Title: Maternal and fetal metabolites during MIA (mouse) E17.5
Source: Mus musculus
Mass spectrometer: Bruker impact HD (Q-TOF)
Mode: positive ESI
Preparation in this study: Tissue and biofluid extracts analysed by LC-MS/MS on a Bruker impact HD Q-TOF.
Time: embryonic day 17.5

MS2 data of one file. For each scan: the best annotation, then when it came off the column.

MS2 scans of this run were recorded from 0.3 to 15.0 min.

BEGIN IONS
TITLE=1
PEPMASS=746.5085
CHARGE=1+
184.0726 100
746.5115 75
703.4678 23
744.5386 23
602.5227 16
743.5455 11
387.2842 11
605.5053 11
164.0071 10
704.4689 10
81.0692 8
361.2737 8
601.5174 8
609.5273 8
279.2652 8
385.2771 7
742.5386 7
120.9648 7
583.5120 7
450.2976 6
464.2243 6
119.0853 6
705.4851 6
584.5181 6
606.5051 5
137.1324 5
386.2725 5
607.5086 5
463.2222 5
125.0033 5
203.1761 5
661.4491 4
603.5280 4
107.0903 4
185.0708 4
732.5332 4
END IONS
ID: The ion is best explained as C43H73NO7P+. Eluted at 11.7 min.
Peak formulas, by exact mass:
  m/z 746.5115 precursor
  m/z 705.4851 C41H70O7P+ loss of C2H3N
  m/z 703.4678 C41H68O7P+ loss of C2H5N
  m/z 607.5086 C41H67O3+
  m/z 605.5053 C38H70O3P+
  m/z 602.5227 C39H70O4+•
  m/z 601.5174 C39H69O4+
  m/z 584.5181 C42H66N+
  m/z 463.2222 C25H36O6P+
  m/z 361.2737 C23H37O3+
  m/z 184.0726 C5H15NO4P+
  m/z 137.1324 C10H17+
  m/z 119.0853 C9H11+
  m/z 81.0692 C6H9+

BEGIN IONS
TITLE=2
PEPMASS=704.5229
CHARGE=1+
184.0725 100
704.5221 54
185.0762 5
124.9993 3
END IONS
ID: phosphatidylcholine; PC 30:1; C38H74NO8P; [M+H]+. Eluted at 10.7 min.
Peak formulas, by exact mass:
  m/z 704.5221 precursor
  m/z 184.0725 C5H15NO4P+

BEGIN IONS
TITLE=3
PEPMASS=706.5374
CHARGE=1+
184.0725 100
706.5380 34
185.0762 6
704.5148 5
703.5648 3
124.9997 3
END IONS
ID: phosphatidylcholine; PC 30:0; C38H76NO8P; [M+H]+. Eluted at 11.5 min.
Peak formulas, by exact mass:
  m/z 706.5380 precursor
  m/z 184.0725 C5H15NO4P+

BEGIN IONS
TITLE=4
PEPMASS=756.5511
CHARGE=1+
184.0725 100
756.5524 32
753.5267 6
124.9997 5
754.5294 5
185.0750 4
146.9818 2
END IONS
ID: Ion C42H79NO8P+, likely [M+H]+ of C42H78NO8P; structure open. Likely class: Glycerophospholipids. Estimated probability 0.97. Eluted at 10.9 min.
Peak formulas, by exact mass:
  m/z 756.5524 precursor
  m/z 184.0725 C5H15NO4P+
  m/z 124.9997 C2H6O4P+

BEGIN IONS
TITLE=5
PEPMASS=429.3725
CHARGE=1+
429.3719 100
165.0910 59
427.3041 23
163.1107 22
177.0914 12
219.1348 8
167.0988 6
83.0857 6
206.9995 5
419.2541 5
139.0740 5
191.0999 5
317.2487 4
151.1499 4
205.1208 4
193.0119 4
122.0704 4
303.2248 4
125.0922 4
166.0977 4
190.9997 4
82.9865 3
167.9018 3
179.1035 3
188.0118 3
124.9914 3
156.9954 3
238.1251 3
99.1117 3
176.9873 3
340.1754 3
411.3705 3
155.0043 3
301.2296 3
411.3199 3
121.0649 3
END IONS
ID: Composition C29H49O2+; not identified further. Estimated probability 0.93. Eluted at 11.3 min.
Peak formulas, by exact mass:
  m/z 429.3719 precursor
  m/z 205.1208 C13H17O2+
  m/z 177.0914 C11H13O2+
  m/z 165.0910 C10H13O2+
  m/z 163.1107 C11H15O+
  m/z 139.0740 C8H11O2+
  m/z 121.0649 C8H9O+
  m/z 83.0857 C6H11+

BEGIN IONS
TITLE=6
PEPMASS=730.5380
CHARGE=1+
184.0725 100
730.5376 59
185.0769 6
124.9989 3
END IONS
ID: PC 32:2, C40H76NO8P, [M+H]+; phosphatidylcholine by its class-specific fragments. Eluted at 11.2 min.
Peak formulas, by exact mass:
  m/z 730.5376 precursor
  m/z 184.0725 C5H15NO4P+

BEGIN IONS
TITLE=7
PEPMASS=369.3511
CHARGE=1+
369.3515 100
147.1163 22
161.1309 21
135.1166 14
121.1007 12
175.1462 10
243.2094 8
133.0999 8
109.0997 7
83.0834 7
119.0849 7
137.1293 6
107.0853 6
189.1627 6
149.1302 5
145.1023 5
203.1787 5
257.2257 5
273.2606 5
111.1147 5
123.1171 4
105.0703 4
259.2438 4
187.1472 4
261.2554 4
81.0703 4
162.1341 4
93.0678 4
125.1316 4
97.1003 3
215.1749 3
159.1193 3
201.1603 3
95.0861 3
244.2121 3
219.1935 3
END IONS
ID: Composition C27H45+; not identified further. Likely class: Steroids and steroid derivatives. Estimated probability 1.00. Eluted at 11.6 min.
Peak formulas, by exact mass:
  m/z 369.3515 precursor
  m/z 257.2257 C19H29+
  m/z 243.2094 C18H27+
  m/z 203.1787 C15H23+
  m/z 189.1627 C14H21+
  m/z 187.1472 C14H19+
  m/z 161.1309 C12H17+
  m/z 147.1163 C11H15+
  m/z 135.1166 C10H15+
  m/z 133.0999 C10H13+
  m/z 125.1316 C9H17+
  m/z 123.1171 C9H15+
  m/z 121.1007 C9H13+
  m/z 119.0849 C9H11+
  m/z 107.0853 C8H11+
  m/z 105.0703 C8H9+
  m/z 97.1003 C7H13+
  m/z 95.0861 C7H11+
  m/z 81.0703 C6H9+

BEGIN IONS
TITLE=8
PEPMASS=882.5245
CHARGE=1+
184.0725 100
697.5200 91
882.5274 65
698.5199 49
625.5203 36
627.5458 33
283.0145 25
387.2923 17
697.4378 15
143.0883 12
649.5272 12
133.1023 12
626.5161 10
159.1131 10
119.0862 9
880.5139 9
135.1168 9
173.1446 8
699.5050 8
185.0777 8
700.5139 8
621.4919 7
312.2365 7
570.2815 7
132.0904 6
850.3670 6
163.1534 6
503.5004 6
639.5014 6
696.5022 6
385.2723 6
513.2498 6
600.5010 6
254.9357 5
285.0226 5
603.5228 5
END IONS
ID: phosphatidylserine; PS 44:11; C50H76NO10P; [M+H]+. Eluted at 11.1 min.
Peak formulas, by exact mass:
  m/z 882.5274 precursor
  m/z 700.5139 C42H70NO7+
  m/z 627.5458 C45H71O+
  m/z 625.5203 C44H67NO+•
  m/z 570.2815 C28H45NO9P+
  m/z 387.2923 C28H37N+•
  m/z 385.2723 C25H37O3+
  m/z 283.0145 C15H8O4P+
  m/z 135.1168 C10H15+

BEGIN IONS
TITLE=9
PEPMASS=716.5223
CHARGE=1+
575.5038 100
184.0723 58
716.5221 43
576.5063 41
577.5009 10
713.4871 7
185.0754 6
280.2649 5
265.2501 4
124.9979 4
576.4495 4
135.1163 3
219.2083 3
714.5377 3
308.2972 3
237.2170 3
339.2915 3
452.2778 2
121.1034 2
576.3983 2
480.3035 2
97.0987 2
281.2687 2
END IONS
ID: Composition C39H75NO8P+; not identified further. Likely class: Glycerophospholipids. Estimated probability 1.00. Eluted at 11.3 min.
Peak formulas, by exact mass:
  m/z 716.5221 precursor
  m/z 575.5038 C37H67O4+
  m/z 184.0723 C5H15NO4P+

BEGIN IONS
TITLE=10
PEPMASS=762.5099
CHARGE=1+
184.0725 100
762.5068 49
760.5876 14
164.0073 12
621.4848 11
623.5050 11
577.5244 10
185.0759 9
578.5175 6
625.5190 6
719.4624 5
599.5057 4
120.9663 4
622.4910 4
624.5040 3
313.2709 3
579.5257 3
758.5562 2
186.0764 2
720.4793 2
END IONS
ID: Composition C43H73NO8P+; not identified further. Likely class: Glycerophospholipids. Estimated probability 0.98. Eluted at 11.2 min.
Peak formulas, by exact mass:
  m/z 762.5068 precursor
  m/z 719.4624 C41H68O8P+ loss of C2H5N
  m/z 625.5190 C41H69O4+
  m/z 621.4848 C41H65O4+
  m/z 184.0725 C5H15NO4P+

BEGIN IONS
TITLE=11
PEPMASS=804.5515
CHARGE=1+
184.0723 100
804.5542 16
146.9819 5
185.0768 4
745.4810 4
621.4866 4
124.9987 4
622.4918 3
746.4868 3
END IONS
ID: Lipid PC 38:7 (C46H78NO8P, [M+H]+); chains and positions are not fixed. Estimated probability 0.94. Eluted at 12.1 min.
Peak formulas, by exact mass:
  m/z 804.5542 precursor
  m/z 745.4810 C43H70O8P+ loss of C3H9N
  m/z 184.0723 C5H15NO4P+

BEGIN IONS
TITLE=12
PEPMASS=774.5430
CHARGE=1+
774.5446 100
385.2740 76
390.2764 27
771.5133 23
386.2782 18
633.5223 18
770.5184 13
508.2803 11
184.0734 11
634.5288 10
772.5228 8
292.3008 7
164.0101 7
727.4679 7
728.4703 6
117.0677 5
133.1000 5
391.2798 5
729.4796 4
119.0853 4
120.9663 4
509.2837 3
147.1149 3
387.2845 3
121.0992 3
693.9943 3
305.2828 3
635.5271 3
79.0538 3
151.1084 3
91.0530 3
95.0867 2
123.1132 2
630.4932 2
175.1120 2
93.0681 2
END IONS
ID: Composition C45H77NO7P+; not identified further. Likely class: Glycerophospholipids. Estimated probability 0.97. Eluted at 11.4 min.
Peak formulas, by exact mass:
  m/z 774.5446 precursor
  m/z 729.4796 C43H70O7P+ loss of C2H7N
  m/z 634.5288 C39H73NO3P+
  m/z 633.5223 C43H69O3+
  m/z 508.2803 C27H43NO6P+
  m/z 385.2740 C25H37O3+
  m/z 184.0734 C5H15NO4P+
  m/z 164.0101 C4H7NO4P+
  m/z 133.1000 C10H13+
  m/z 119.0853 C9H11+

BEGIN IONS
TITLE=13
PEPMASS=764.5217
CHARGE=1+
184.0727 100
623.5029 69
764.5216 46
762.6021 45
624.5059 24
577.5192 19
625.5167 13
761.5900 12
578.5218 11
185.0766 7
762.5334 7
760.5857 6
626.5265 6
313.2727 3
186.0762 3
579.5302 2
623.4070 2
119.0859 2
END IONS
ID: Composition C43H75NO8P+; not identified further. Likely class: Glycerophospholipids. Estimated probability 0.99. Eluted at 11.1 min.
Peak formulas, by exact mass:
  m/z 764.5216 precursor
  m/z 625.5167 C41H69O4+
  m/z 623.5029 C41H67O4+
  m/z 184.0727 C5H15NO4P+

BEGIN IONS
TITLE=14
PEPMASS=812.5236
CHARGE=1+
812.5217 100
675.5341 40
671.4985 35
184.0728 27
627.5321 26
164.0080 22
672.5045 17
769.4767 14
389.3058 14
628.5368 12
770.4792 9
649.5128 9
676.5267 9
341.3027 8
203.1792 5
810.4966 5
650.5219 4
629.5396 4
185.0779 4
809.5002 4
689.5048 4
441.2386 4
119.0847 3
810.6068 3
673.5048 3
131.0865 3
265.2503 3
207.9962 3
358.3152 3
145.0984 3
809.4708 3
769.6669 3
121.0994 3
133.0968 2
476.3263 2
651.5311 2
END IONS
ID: The ion is best explained as C47H75NO8P+. Eluted at 11.1 min.
Peak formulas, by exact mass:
  m/z 812.5217 precursor
  m/z 769.4767 C45H70O8P+ loss of C2H5N
  m/z 689.5048 C45H70O3P+
  m/z 676.5267 C44H70NO4+
  m/z 675.5341 C45H71O4+
  m/z 651.5311 C43H71O4+
  m/z 627.5321 C41H71O4+
  m/z 476.3263 C28H47NO3P+
  m/z 441.2386 C23H38O6P+
  m/z 341.3027 C21H41O3+
  m/z 203.1792 C15H23+
  m/z 184.0728 C5H15NO4P+
  m/z 119.0847 C9H11+

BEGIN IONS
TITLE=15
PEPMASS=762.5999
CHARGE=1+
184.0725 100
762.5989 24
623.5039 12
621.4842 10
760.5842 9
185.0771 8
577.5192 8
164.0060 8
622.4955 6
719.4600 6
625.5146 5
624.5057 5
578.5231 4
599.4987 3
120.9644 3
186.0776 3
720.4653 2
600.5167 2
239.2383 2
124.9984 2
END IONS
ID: phosphatidylcholine; PC 34:0; C42H84NO8P; [M+H]+. Eluted at 11.2 min.
Peak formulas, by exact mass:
  m/z 762.5989 precursor
  m/z 621.4842 C34H70O7P+
  m/z 184.0725 C5H15NO4P+

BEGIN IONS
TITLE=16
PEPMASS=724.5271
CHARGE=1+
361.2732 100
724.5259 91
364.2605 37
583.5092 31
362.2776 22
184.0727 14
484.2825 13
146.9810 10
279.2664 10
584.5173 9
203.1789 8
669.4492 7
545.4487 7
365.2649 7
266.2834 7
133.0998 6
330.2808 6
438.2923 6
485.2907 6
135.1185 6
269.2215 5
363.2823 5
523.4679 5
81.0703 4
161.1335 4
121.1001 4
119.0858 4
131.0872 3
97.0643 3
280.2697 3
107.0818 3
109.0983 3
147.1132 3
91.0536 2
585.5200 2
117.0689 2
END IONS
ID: Composition C41H75NO7P+; not identified further. Likely class: Glycerophospholipids. Estimated probability 1.00. Eluted at 11.6 min.
Peak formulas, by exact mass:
  m/z 724.5259 precursor
  m/z 584.5173 C35H71NO3P+
  m/z 583.5092 C39H67O3+
  m/z 523.4679 C33H63O4+
  m/z 484.2825 C25H43NO6P+
  m/z 361.2732 C23H37O3+
  m/z 279.2664 C19H35O+
  m/z 266.2834 C18H36N+
  m/z 203.1789 C15H23+
  m/z 184.0727 C5H15NO4P+
  m/z 133.0998 C10H13+
  m/z 81.0703 C6H9+

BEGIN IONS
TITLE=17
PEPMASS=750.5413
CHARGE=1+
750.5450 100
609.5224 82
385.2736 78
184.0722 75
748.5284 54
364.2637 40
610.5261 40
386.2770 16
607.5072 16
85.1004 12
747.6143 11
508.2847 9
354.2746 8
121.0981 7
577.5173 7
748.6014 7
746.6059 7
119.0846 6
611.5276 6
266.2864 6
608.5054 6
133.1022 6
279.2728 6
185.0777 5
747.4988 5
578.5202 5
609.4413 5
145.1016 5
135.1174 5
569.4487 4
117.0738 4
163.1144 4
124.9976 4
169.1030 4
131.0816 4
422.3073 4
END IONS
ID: Composition C43H77NO7P+; not identified further. Likely class: Glycerophospholipids. Estimated probability 0.93. Eluted at 11.5 min.
Peak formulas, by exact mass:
  m/z 750.5450 precursor
  m/z 609.5224 C41H69O3+
  m/z 607.5072 C41H67O3+
  m/z 577.5173 C37H69O4+
  m/z 385.2736 C25H37O3+
  m/z 364.2637 C25H34NO+
  m/z 354.2746 C17H41NO4P+
  m/z 184.0722 C5H15NO4P+
  m/z 145.1016 C11H13+
  m/z 119.0846 C9H11+
  m/z 85.1004 C6H13+
